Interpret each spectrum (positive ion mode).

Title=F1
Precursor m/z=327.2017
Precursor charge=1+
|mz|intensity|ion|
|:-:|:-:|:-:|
|87.0452|1||
|89.0601|99|C4H9O2+|
|90.0636|6||
|107.0709|3||
|133.0858|85||
|134.0903|7||
|177.1124|41|C8H17O4+ (C6H14O4 lost)|
|178.1151|4||
|195.1241|2||
|221.1389|7|C10H21O5+ (C4H10O3 lost)|
|239.1496|9|C10H23O6+ (C4H8O2 lost)|
|283.1738|7|C12H27O7+ (C2H4O lost)|
|309.1906|2||
|327.2017|100|C14H31O8+ (precursor)|
ID: Ion formula C14H31O8+; adduct and structure open. Estimated probability 1.00. RT = 2.3 min

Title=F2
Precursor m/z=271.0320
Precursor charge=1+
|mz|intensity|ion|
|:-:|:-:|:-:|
|92.0502|11|C6H6N+ (C3H5N3O2S2 lost)|
|108.0450|14|C6H6NO+ (C3H5N3OS2 lost)|
|109.0479|2||
|116.0284|5||
|156.0116|100|C6H6NO2S+ (C3H5N3S lost)|
|157.0135|9||
|158.0067|2||
|271.0316|54|C9H11N4O2S2+ (precursor)|
ID: Neutral formula C9H10N4O2S2 ([M+H]+); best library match sulfamethizole, SMILES Cc1nnc(NS(=O)(=O)c2ccc(N)cc2)s1. RT = 2.5 min

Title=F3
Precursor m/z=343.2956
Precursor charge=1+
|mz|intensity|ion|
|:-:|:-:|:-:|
|82.0732|4||
|89.0589|4||
|95.0859|3||
|151.1484|4|C11H19+ (C8H20N2O3 lost)|
|163.1114|5|C11H15O+ (C8H24N2O2 lost)|
|181.0828|6||
|200.9892|4||
|224.0560|3||
|240.2328|100|C15H30NO+ (C4H9NO2 lost)|
|241.2237|11||
|249.1586|3||
|263.1396|4||
|325.2599|10||
|343.2962|16|C19H39N2O3+ (precursor)|
ID: Ion formula C19H39N2O3+; adduct and structure open. Estimated probability 0.95. RT = 4.7 min

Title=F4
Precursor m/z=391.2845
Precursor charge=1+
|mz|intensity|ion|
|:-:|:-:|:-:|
|145.1014|20|C11H13+|
|149.1331|8|C11H17+|
|199.1471|9|C15H19+ (C9H20O4 lost)|
|201.1636|10|C15H21+ (C9H18O4 lost)|
|213.1653|9||
|215.1799|10|C16H23+ (C8H16O4 lost)|
|309.2585|83|C23H33+ (CH6O4 lost)|
|310.2620|14||
|337.2532|23|C24H33O+ (3 H2O lost)|
|355.2634|89|C24H35O2+ (2 H2O lost)|
|356.2671|22||
|373.2739|100|C24H37O3+ (H2O lost)|
|374.2766|20||
|391.2839|24|C24H39O4+ (precursor)|
ID: Formula C24H38O4, ion [M+H]+. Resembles 12-Ketolithocholic acid (CC(CCC(=O)O)C1CCC2C3CCC4CC(O)CCC4(C)C3CC(=O)C12C) but not peak for peak; possibly an isomer. RT = 5.1 min

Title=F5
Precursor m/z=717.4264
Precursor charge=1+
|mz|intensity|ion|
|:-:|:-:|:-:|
|89.0600|7|C4H9O2+|
|133.0871|12||
|177.1154|6||
|197.1160|7|C11H17O3+|
|215.1274|100|C11H19O4+|
|216.1307|12||
|221.1375|8|C10H21O5+|
|241.1429|9|C13H21O4+|
|259.1496|21||
|303.1840|10||
|347.2003|8|C24H27O2+|
|699.4172|33|C33H63O15+ (H2O lost)|
|700.4249|21||
|717.4188|15|C33H65O16+ (precursor)|
ID: Likely formula C33H64O16 ([M+H]+, ion C33H65O16+). Estimated probability 0.95. RT = 4.0 min.
Possible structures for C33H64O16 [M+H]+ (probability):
- O=C(O)CCCCCCCC(=O)OCCOCCOCCOCCOCCOCCOCCOCCOCCOCCOCCOCCO (in silico): 0.21
- not listed: 0.79

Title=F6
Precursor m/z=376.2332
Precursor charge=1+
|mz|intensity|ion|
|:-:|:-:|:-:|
|109.1004|22|C8H13+|
|119.0825|11||
|121.1000|42|C9H13+|
|122.1051|12||
|133.1007|22||
|135.1198|16||
|161.1337|53||
|163.0796|12||
|179.1425|47|C12H19O+ (C6H15NO6 lost)|
|239.1629|67|C14H23O3+ (C4H11NO4 lost)|
|240.1716|15||
|299.1834|100|C16H27O5+ (C2H7NO2 lost)|
|344.2585|15||
|361.2864|41||
ID: Likely formula C18H30O7 ([M+NH4]+, ion C18H34NO7+). Estimated probability 0.93. RT = 4.6 min

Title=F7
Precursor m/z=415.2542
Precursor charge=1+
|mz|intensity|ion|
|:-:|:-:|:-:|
|87.0442|4|C4H7O2+|
|89.0601|93|C4H9O2+|
|90.0632|5||
|131.0703|3|C6H11O3+|
|133.0860|100||
|134.0903|6||
|177.1122|54|C8H17O4+|
|178.1147|4||
|221.1390|12|C10H21O5+ (C8H18O5 lost)|
|265.1645|5|C12H25O6+ (C6H14O4 lost)|
|283.1758|4|C12H27O7+ (C6H12O3 lost)|
|327.2013|6|C14H31O8+ (C4H8O2 lost)|
|371.2259|10|C16H35O9+ (C2H4O lost)|
|415.2538|97|C18H39O10+ (precursor)|
ID: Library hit: Nonaethylene glycol; C18H38O10; [M+H]+; OCCOCCOCCOCCOCCOCCOCCOCCOCCO. RT = 2.6 min

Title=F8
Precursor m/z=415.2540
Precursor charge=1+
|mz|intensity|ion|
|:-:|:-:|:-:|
|87.0443|3|C4H7O2+|
|89.0601|78|C4H9O2+|
|90.0632|4||
|133.0862|100||
|134.0895|4||
|177.1126|50|C8H17O4+|
|178.1141|5||
|221.1394|14||
|239.1481|3|C10H23O6+ (C8H16O4 lost)|
|265.1633|4|C12H25O6+ (C6H14O4 lost)|
|283.1759|4|C12H27O7+ (C6H12O3 lost)|
|327.2001|6|C14H31O8+ (C4H8O2 lost)|
|371.2297|8||
|415.2543|97|C18H39O10+ (precursor)|
ID: Neutral formula C18H38O10 ([M+H]+); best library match Nonaethylene glycol, SMILES C(COCCOCCOCCOCCOCCO)OCCOCCOCCO. RT = 2.6 min

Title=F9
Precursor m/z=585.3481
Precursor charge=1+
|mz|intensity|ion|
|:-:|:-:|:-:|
|89.0599|26|C4H9O2+|
|133.0866|31||
|166.0891|6||
|215.1281|100|C11H19O4+|
|216.1323|16||
|241.1382|7||
|259.1546|17|C13H23O5+|
|276.1596|6||
|303.1808|18|C15H27O6+|
|347.1969|10||
|523.3115|7|C25H47O11+ (C2H6O2 lost)|
|567.3400|32|C27H51O12+ (H2O lost)|
|568.3431|8||
|585.3441|20|C27H53O13+ (precursor)|
ID: Likely formula C27H52O13 ([M+H]+, ion C27H53O13+). Estimated probability 0.91. RT = 3.9 min.
Possible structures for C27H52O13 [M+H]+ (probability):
- O=C(O)CCCCCCCC(=O)OCCOCCOCCOCCOCCOCCOCCOCCOCCO (in silico): 0.17
- O=C(CCCCCCCC(=O)OCCOCCOCCOCCOCCO)OCCOCCOCCOCCO (in silico): 0.04
- not listed: 0.79

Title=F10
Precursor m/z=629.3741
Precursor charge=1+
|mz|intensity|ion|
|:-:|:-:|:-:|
|89.0612|13||
|125.0957|5|C8H13O+|
|133.0865|8||
|177.1152|8||
|215.1283|100|C11H19O4+|
|216.1296|7||
|259.1541|17|C13H23O5+|
|260.1541|5||
|303.1796|14|C15H27O6+|
|347.2098|7||
|391.2322|6|C19H35O8+|
|611.3629|24|C29H55O13+ (H2O lost)|
|612.3757|7||
|629.3690|10|C29H57O14+ (precursor)|
ID: Likely formula C29H56O14 ([M+H]+, ion C29H57O14+). Estimated probability 0.96. RT = 3.9 min.
Possible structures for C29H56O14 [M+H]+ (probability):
- O=C(O)CCCCCCCC(=O)OCCOCCOCCOCCOCCOCCOCCOCCOCCOCCO (in silico): 0.20
- not listed: 0.80

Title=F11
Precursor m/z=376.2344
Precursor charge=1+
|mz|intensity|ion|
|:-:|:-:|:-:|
|80.0563|15||
|121.1014|82|C9H13+|
|125.0961|18|C8H13O+|
|135.1186|13||
|161.1310|54||
|179.1435|36|C12H19O+ (C6H15NO6 lost)|
|181.1204|15||
|239.1659|100|C17H21N+•|
|241.1375|16||
|299.1860|69|C16H27O5+ (C2H7NO2 lost)|
|300.1883|23||
|301.1645|22|C15H25O6+ (C3H9NO lost)|
|344.2568|18||
|361.2841|47||
ID: Ion formula C18H34NO7+; adduct and structure open. Estimated probability 0.99. RT = 4.6 min

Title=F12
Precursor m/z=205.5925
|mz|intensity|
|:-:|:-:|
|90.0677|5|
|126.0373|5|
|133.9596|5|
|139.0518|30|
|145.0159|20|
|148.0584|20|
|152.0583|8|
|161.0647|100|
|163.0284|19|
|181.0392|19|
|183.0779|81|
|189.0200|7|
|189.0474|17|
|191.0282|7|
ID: No confident match or formula. RT = 2.5 min

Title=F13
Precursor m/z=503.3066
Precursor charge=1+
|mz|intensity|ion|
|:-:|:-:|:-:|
|87.0447|7|C4H7O2+|
|89.0601|71|C4H9O2+|
|131.0702|5|C6H11O3+|
|133.0863|100||
|134.0900|7||
|175.0971|4|C8H15O4+|
|177.1122|57|C8H17O4+|
|178.1160|5||
|221.1387|20|C10H21O5+|
|265.1638|8|C12H25O6+|
|309.1909|6||
|415.2524|5||
|459.2802|6||
|503.3066|98|C22H47O12+ (precursor)|
ID: Putatively undecaethylene glycol (C22H46O12, [M+H]+): OCCOCCOCCOCCOCCOCCOCCOCCOCCOCCOCCO. RT = 2.8 min

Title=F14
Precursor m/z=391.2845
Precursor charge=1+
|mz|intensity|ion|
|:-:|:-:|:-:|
|159.1181|7||
|161.1333|12||
|215.1808|10||
|309.2560|23|C23H33+ (CH6O4 lost)|
|319.2420|8|C24H31+ (H8O4 lost)|
|327.2695|42|C23H35O+ (CH2O2 + H2O lost)|
|328.2728|10||
|337.2525|22|C24H33O+ (3 H2O lost)|
|355.2647|64|C24H35O2+ (2 H2O lost)|
|356.2698|17||
|373.2750|100|C24H37O3+ (H2O lost)|
|374.2752|22||
|389.2567|8||
|391.2824|23|C24H39O4+ (precursor)|
ID: Formula C24H38O4, ion [M+H]+. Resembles 12-Ketolithocholic acid (CC(CCC(=O)O)C1CCC2C3CCC4CC(O)CCC4(C)C3CC(=O)C12C) but not peak for peak; possibly an isomer. RT = 4.9 min

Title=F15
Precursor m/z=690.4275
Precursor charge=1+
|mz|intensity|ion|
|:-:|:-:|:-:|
|89.0608|10||
|125.0987|7||
|133.0851|16||
|177.1137|7||
|215.1280|100|C11H19O4+|
|216.1320|15||
|259.1544|17|C13H23O5+|
|260.1600|5||
|303.1798|9|C15H27O6+|
|347.2064|5|C17H31O7+|
|655.3903|5|C31H59O14+ (H2O + NH3 lost)|
|673.3964|16|C31H61O15+ (NH3 lost)|
|674.4022|5||
|690.4268|71|C31H64NO15+ (precursor)|
ID: Likely formula C31H60O15 ([M+NH4]+, ion C31H64NO15+). Estimated probability 0.93. RT = 3.9 min.
Possible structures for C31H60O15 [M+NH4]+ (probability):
- O=C(O)CCCCCCCC(=O)OCCOCCOCCOCCOCCOCCOCCOCCOCCOCCOCCO (in silico): 0.19
- not listed: 0.81

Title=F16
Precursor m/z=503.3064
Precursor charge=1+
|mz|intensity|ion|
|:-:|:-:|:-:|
|87.0447|5|C4H7O2+|
|89.0601|68|C4H9O2+|
|131.0711|4||
|133.0862|100||
|134.0892|7||
|175.0968|5|C8H15O4+|
|177.1123|55|C8H17O4+|
|178.1151|5||
|221.1386|14|C10H21O5+|
|265.1640|8|C12H25O6+|
|309.1897|5||
|415.2538|4||
|459.2804|7|C20H43O11+ (C2H4O lost)|
|503.3065|87|C22H47O12+ (precursor)|
ID: Level 2: undecaethylene glycol | C22H46O12 | [M+H]+ | OCCOCCOCCOCCOCCOCCOCCOCCOCCOCCOCCO. RT = 2.8 min

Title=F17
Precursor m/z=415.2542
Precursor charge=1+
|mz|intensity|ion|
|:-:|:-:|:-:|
|87.0440|4|C4H7O2+|
|89.0602|92|C4H9O2+|
|90.0640|3||
|131.0707|3|C6H11O3+|
|133.0862|100||
|134.0898|5||
|177.1122|48|C8H17O4+|
|178.1154|4||
|221.1388|13|C10H21O5+ (C8H18O5 lost)|
|265.1638|5|C12H25O6+ (C6H14O4 lost)|
|283.1752|4|C12H27O7+ (C6H12O3 lost)|
|327.2012|6|C14H31O8+ (C4H8O2 lost)|
|371.2277|7|C16H35O9+ (C2H4O lost)|
|415.2543|98|C18H39O10+ (precursor)|
ID: Putatively Nonaethylene glycol (C18H38O10, [M+H]+): OCCOCCOCCOCCOCCOCCOCCOCCOCCO. RT = 2.6 min

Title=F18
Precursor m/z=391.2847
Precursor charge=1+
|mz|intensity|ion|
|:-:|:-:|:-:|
|145.1012|42|C11H13+|
|171.1368|12||
|199.1483|14|C15H19+ (C9H20O4 lost)|
|201.1657|10||
|215.1782|15|C16H23+ (C8H16O4 lost)|
|309.2579|74|C23H33+ (CH6O4 lost)|
|310.2602|28||
|319.2432|9|C24H31+ (H8O4 lost)|
|337.2524|25|C24H33O+ (3 H2O lost)|
|355.2632|100|C24H35O2+ (2 H2O lost)|
|356.2637|23||
|373.2733|95|C24H37O3+ (H2O lost)|
|374.2776|22||
|391.2825|18|C24H39O4+ (precursor)|
ID: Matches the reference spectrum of 12-Ketolithocholic acid. Formula C24H38O4, ion [M+H]+, structure C1C(=O)C2(C)C(C(C)CCC(=O)O)CCC2C2CCC3CC(O)CCC3(C)C12. RT = 5.0 min

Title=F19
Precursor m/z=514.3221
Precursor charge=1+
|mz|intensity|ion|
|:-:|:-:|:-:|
|89.0604|25|C4H9O2+|
|102.0686|9||
|133.0864|24||
|146.0953|8||
|177.1125|18|C8H17O4+|
|215.1286|100|C11H19O4+|
|216.1331|12||
|221.1380|9|C10H21O5+|
|259.1525|13|C13H23O5+|
|479.2853|26|C23H43O10+ (H2O + NH3 lost)|
|497.2928|18|C23H45O11+ (NH3 lost)|
|498.2969|13||
|511.6136|8||
|514.3223|32|C23H48NO11+ (precursor)|
ID: Likely formula C23H44O11 ([M+NH4]+, ion C23H48NO11+). Estimated probability 0.92. RT = 3.8 min.
Possible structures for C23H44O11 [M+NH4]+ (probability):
- O=C(O)CCCCCCCC(=O)OCCOCCOCCOCCOCCOCCOCCO (in silico): 0.20
- not listed: 0.80

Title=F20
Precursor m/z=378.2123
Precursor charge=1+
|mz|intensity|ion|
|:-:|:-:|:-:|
|79.0550|13|C6H7+|
|93.0701|11|C7H9+|
|121.1017|100|C9H13+|
|122.1053|16||
|145.0679|11||
|161.1328|12|C12H17+|
|179.1418|16|C12H19O+ (C5H13NO7 lost)|
|239.1627|20|C14H23O3+ (C3H9NO5 lost)|
|241.1450|12|C16H19NO+•|
|301.1644|43|C15H25O6+ (C2H7NO2 lost)|
|302.1715|23||
|344.2582|33||
|361.2846|77||
|362.2797|14||
ID: Likely formula C17H28O8 ([M+NH4]+, ion C17H32NO8+). Likely class: Carboxylic acids and derivatives. Estimated probability 0.91. RT = 4.6 min

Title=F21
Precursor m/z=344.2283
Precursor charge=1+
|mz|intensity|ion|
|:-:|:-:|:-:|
|87.0443|1||
|89.0603|36|C4H9O2+|
|90.0647|2||
|133.0863|35||
|134.0892|2||
|177.1123|16|C8H17O4+ (C6H17NO4 lost)|
|178.1163|1||
|221.1381|5||
|239.1496|3||
|283.1758|3||
|327.2011|100|C14H31O8+ (NH3 lost)|
|328.2044|16||
|329.2038|2||
|344.2288|7|C14H34NO8+ (precursor)|
ID: Best structure, with high confidence: heptaethylene glycol, OCCOCCOCCOCCOCCOCCOCCO (C14H30O8, [M+NH4]+). Estimated probability 0.97. RT = 2.3 min.
Possible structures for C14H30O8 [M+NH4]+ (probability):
- heptaethylene glycol, OCCOCCOCCOCCOCCOCCOCCO: 0.97
- not listed: 0.03

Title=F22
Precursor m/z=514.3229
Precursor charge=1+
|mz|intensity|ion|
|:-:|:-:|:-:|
|89.0581|8||
|133.0864|20||
|144.0788|9||
|166.0912|10||
|177.1128|12|C8H17O4+|
|215.1279|100|C11H19O4+|
|216.1298|11||
|259.1554|17|C16H21NO2+•|
|479.2847|27|C23H43O10+ (H2O + NH3 lost)|
|480.2856|14||
|497.2939|22|C23H45O11+ (NH3 lost)|
|511.2704|9||
|511.6122|12||
|514.3242|39|C23H48NO11+ (precursor)|
ID: Likely formula C23H44O11 ([M+NH4]+, ion C23H48NO11+). Estimated probability 0.93. RT = 3.8 min.
Possible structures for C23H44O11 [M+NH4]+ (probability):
- O=C(O)CCCCCCCC(=O)OCCOCCOCCOCCOCCOCCOCCO (in silico): 0.20
- not listed: 0.80

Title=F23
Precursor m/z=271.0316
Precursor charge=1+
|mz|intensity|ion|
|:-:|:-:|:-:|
|92.0492|11|C6H6N+ (C3H5N3O2S2 lost)|
|108.0440|20|C6H6NO+ (C3H5N3OS2 lost)|
|109.0479|3||
|110.0594|2||
|116.0261|1||
|156.0117|100|C6H6NO2S+ (C3H5N3S lost)|
|157.0150|5||
|158.0065|3||
|177.9718|1||
|206.0618|1||
|271.0310|45|C9H11N4O2S2+ (precursor)|
ID: C9H10N4O2S2, seen as [M+H]+. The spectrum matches sulfamethizole, Cc1nnc(NS(=O)(=O)c2ccc(N)cc2)s1 (MSI level 2). RT = 2.5 min

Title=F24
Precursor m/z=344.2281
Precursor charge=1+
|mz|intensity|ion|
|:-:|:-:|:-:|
|87.0459|1||
|89.0602|39|C4H9O2+|
|90.0640|1||
|103.0394|1||
|133.0863|42||
|134.0903|4||
|177.1125|15|C8H17O4+ (C6H17NO4 lost)|
|221.1391|2||
|239.1497|3||
|283.1733|3||
|327.2010|100|C14H31O8+ (NH3 lost)|
|328.2041|19||
|329.2025|1||
|344.2295|7|C14H34NO8+ (precursor)|
ID: Best structure, with high confidence: heptaethylene glycol, OCCOCCOCCOCCOCCOCCOCCO (C14H30O8, [M+NH4]+). Estimated probability 0.97. RT = 2.4 min.
Possible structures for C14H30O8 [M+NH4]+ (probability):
- heptaethylene glycol, OCCOCCOCCOCCOCCOCCOCCO: 0.97
- not listed: 0.03

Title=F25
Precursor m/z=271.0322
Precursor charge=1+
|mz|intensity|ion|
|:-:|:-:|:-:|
|92.0501|13|C6H6N+ (C3H5N3O2S2 lost)|
|108.0448|16|C6H6NO+ (C3H5N3OS2 lost)|
|109.0471|1||
|116.0274|4|C3H6N3S+ (C6H5NO2S lost)|
|120.0557|1||
|156.0117|100|C6H6NO2S+ (C3H5N3S lost)|
|157.0129|8||
|158.0073|1||
|271.0320|50|C9H11N4O2S2+ (precursor)|
ID: [M+H]+ of sulfamethizole (C9H10N4O2S2); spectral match. Cc1nnc(NS(=O)(=O)c2ccc(N)cc2)s1. RT = 2.5 min

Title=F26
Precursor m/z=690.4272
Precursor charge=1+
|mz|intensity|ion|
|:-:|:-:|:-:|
|89.0592|8|C4H9O2+|
|133.0855|9||
|177.1121|3|C8H17O4+|
|197.1158|3|C11H17O3+|
|215.1277|57|C11H19O4+|
|216.1305|8||
|259.1543|13|C13H23O5+|
|303.1796|7|C15H27O6+|
|348.2067|3||
|373.2224|2||
|655.3840|5||
|673.4035|10||
|674.4153|4||
|690.4265|100|C31H64NO15+ (precursor)|
ID: Likely formula C31H60O15 ([M+NH4]+, ion C31H64NO15+). Estimated probability 0.92. RT = 4.0 min.
Possible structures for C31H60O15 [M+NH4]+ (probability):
- O=C(O)CCCCCCCC(=O)OCCOCCOCCOCCOCCOCCOCCOCCOCCOCCOCCO (in silico): 0.19
- not listed: 0.81

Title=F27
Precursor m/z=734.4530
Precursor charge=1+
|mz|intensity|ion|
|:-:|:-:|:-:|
|89.0606|9||
|133.0852|6||
|177.1104|5||
|197.1157|3|C11H17O3+|
|215.1279|82|C11H19O4+|
|216.1295|5||
|259.1545|13|C13H23O5+|
|303.1813|11|C15H27O6+|
|304.1767|5|C14H26NO6+|
|347.2052|6|C17H31O7+|
|699.4154|3|C33H63O15+ (H2O + NH3 lost)|
|717.4287|8|C33H65O16+ (NH3 lost)|
|718.4335|7||
|734.4523|100|C33H68NO16+ (precursor)|
ID: Likely formula C33H64O16 ([M+NH4]+, ion C33H68NO16+). Estimated probability 0.92. RT = 4.0 min.
Possible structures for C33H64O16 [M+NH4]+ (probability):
- O=C(O)CCCCCCCC(=O)OCCOCCOCCOCCOCCOCCOCCOCCOCCOCCOCCOCCO (in silico): 0.19
- not listed: 0.81

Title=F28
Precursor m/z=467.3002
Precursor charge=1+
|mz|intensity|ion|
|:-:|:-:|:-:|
|125.0944|17||
|127.0767|15||
|183.1164|22|C14H15+|
|211.1478|13|C16H19+|
|225.1330|19|C9H21O6+|
|293.1905|15||
|311.2004|15||
|371.2258|13||
|395.2530|13||
|413.2679|38|C26H37O4+ (3 H2O lost)|
|431.2803|100|C26H39O5+ (2 H2O lost)|
|432.2842|34||
|433.2854|13||
|449.2912|52|C26H41O6+ (H2O lost)|
ID: Ion formula C26H43O7+; adduct and structure open. Estimated probability 0.95. RT = 3.6 min

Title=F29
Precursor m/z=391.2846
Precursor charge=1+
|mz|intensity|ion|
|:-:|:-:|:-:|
|121.1034|11||
|147.1173|12|C11H15+|
|159.1164|12|C12H15+|
|161.1320|12|C12H17+|
|215.1792|16|C16H23+ (C8H16O4 lost)|
|309.2601|20||
|319.2423|14|C24H31+ (H8O4 lost)|
|327.2675|43|C23H35O+ (CH2O2 + H2O lost)|
|337.2545|27||
|355.2628|73|C24H35O2+ (2 H2O lost)|
|356.2654|17||
|373.2740|100|C24H37O3+ (H2O lost)|
|374.2770|27||
|391.2861|23|C24H39O4+ (precursor)|
ID: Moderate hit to 12-Ketolithocholic acid, CC(CCC(=O)O)C1CCC2C3CCC4CC(O)CCC4(C)C3CC(=O)C12C; C24H38O4 as [M+H]+. The formula is firmer than the structure. RT = 4.9 min

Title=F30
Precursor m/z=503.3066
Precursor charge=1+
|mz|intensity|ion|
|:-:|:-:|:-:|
|87.0445|5|C4H7O2+|
|89.0601|71|C4H9O2+|
|131.0702|5|C6H11O3+|
|133.0862|100||
|134.0900|7||
|175.0964|5|C8H15O4+|
|177.1122|56|C8H17O4+|
|178.1151|5||
|221.1386|20|C10H21O5+|
|265.1653|9|C12H25O6+|
|309.1916|6||
|415.2539|4||
|459.2801|7||
|503.3063|98|C22H47O12+ (precursor)|
ID: [M+H]+ of undecaethylene glycol (C22H46O12); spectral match. OCCOCCOCCOCCOCCOCCOCCOCCOCCOCCOCCO. RT = 2.8 min

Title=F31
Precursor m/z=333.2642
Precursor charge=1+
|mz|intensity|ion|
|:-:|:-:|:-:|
|95.0866|13||
|107.0871|14||
|109.1003|13|C8H13+|
|113.0960|16|C7H13O+|
|121.0987|11||
|127.1107|12|C8H15O+|
|135.1182|14||
|165.1249|10||
|169.1231|14||
|183.1413|10||
|201.1476|10|C11H21O3+ (C7H16O2 lost)|
|279.2316|100|C18H31O2+ (3 H2O lost)|
|280.2372|31||
|297.2409|29|C18H33O3+ (2 H2O lost)|
ID: Likely formula C18H36O5 ([M+H]+, ion C18H37O5+). Estimated probability 0.96. RT = 4.7 min.
Possible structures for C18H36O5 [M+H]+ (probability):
- 10,11,12-trihydroxyoctadecanoic acid, CCCCCCC(O)C(O)C(O)CCCCCCCCC(=O)O: 0.09
- 9,11,12-trihydroxyoctadecanoic acid, CCCCCCC(O)C(O)CC(O)CCCCCCCC(=O)O: 0.04
- 9,10,12-trihydroxyoctadecanoic acid, CCCCCCC(O)CC(O)C(O)CCCCCCCC(=O)O: 0.04
- Isophloionolic acid, O=C(O)CCCCCCCC(O)C(O)CCCCCCCCO: 0.03
- not listed: 0.80

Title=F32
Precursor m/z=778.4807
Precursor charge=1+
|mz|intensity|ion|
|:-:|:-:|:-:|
|89.0599|11|C4H9O2+|
|117.0693|3||
|133.0880|14||
|177.1155|4||
|213.1497|3||
|215.1290|91|C14H17NO+•|
|216.1323|8||
|259.1563|13|C16H21NO2+•|
|260.1550|4||
|303.1772|15||
|761.3820|3||
|761.4768|5||
|762.4740|3||
|778.4811|100|C35H72NO17+ (precursor)|
ID: Ion formula C35H72NO17+; adduct and structure open. Estimated probability 0.99. RT = 4.0 min

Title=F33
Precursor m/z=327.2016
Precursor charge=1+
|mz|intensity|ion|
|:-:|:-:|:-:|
|87.0435|2||
|89.0600|91|C4H9O2+|
|90.0637|4||
|107.0709|2||
|133.0862|100||
|134.0887|8||
|177.1122|43|C8H17O4+ (C6H14O4 lost)|
|178.1130|3||
|195.1218|3||
|221.1383|8|C10H21O5+ (C4H10O3 lost)|
|239.1506|9||
|240.1524|2||
|283.1763|6|C12H27O7+ (C2H4O lost)|
|327.2014|97|C14H31O8+ (precursor)|
ID: Ion formula C14H31O8+; adduct and structure open. Estimated probability 1.00. RT = 2.3 min

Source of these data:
Species: Homo sapiens
Instrument: maXis
Study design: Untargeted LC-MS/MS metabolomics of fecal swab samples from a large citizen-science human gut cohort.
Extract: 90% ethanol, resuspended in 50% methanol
Material: feces
Clinical group: unhealthy (not otherwise specified)
Project: AmericanGut3K dataset
